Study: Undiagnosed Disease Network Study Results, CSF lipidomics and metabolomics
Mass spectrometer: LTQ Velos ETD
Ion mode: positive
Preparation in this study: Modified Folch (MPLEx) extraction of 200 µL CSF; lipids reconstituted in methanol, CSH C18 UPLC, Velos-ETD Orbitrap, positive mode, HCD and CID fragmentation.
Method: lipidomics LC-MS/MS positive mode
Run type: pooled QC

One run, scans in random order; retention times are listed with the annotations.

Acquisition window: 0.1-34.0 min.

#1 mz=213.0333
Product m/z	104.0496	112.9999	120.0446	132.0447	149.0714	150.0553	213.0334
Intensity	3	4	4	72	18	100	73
ion	C7H6N+	-	C7H6NO+	C8H6NO+	C8H9N2O+	C8H8NO2+	C8H9N2O3S+ precursor
Tentative: Zonisamide (C8H8N2O3S, [M+H]+), NS(=O)(=O)Cc1noc2ccccc12, or a close isomer. Retention time: 154 s.

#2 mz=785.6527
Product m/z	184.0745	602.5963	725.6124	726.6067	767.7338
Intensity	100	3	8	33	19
ion	C5H15NO4P+	-	-	-	-
[M+H]+ of SM 40:2;O2, C45H89N2O6P (rule-based lipid annotation). Only the total of carbons and double bonds is known. Retention time: 1313 s.

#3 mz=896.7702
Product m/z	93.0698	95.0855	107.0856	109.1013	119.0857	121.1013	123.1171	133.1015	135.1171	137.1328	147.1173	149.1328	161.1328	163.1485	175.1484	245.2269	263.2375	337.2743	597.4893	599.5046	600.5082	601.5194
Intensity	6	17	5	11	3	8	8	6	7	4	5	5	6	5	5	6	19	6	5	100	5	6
ion	C7H9+	C7H11+	C8H11+	C8H13+	-	C9H13+	C9H15+	C10H13+	C10H15+	C10H17+	C11H15+	C11H17+	C12H17+	C12H19+	C13H19+	C18H29+	C18H31O+	C21H37O3+	C39H65O4+	C39H67O4+	-	C39H69O4+
Level 3: TG 54:6 | C57H98O6 | [M+NH4]+. Retention time: 1604 s.

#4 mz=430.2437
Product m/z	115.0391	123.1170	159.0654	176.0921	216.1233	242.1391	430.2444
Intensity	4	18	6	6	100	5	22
ion	C5H7O3+	C9H15+	C7H11O4+	C7H14NO4+	C10H18NO4+	C12H20NO4+	C21H36NO8+ precursor
Ion formula C21H36NO8+; adduct and structure open. Likely class: Carboxylic acids and derivatives. Estimated probability 0.99. Retention time: 234 s.

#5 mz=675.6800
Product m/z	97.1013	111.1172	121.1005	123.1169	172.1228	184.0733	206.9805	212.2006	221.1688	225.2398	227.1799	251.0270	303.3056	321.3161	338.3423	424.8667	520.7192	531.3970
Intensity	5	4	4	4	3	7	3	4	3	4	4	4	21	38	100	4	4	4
ion	C7H13+	C8H15+	C9H13+	C9H15+	-	-	-	C13H26NO+	-	-	-	-	C22H39+	C22H41O+	C22H44NO+	-	-	-
Ion formula C44H87N2O2+; adduct and structure open. Estimated probability 0.98. Retention time: 823 s.

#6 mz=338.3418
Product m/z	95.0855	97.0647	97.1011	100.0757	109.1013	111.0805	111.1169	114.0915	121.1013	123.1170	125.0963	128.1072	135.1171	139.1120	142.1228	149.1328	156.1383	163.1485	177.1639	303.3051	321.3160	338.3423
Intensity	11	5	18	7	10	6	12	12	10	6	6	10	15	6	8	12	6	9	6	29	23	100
ion	C7H11+	C6H9O+	C7H13+	C5H10NO+	C8H13+	C7H11O+	C8H15+	C6H12NO+	C9H13+	C9H15+	C8H13O+	C7H14NO+	C10H15+	C9H15O+	C8H16NO+	C11H17+	C9H18NO+	C12H19+	C13H21+	C22H39+	C22H41O+	C22H44NO+ precursor
C22H44NO+; most likely C22H43NO as [M+H]+. No structure assigned. Likely class: Fatty Acyls. Estimated probability 0.97. Retention time: 867 s.

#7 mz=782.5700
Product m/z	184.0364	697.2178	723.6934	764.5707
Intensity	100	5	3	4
ion	C4H11NO5P+	-	-	-
Ion formula C44H81NO8P+; adduct and structure open. Likely class: Glycerophospholipids. Estimated probability 0.92. Retention time: 1055 s.

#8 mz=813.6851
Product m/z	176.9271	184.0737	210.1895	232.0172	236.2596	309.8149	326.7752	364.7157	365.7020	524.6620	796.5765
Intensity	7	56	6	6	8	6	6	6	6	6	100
ion	-	C5H15NO4P+	-	-	-	-	-	-	-	-	-
sphingomyelin; SM 42:2;O2; C47H93N2O6P; [M+H]+. Retention time: 1378 s.
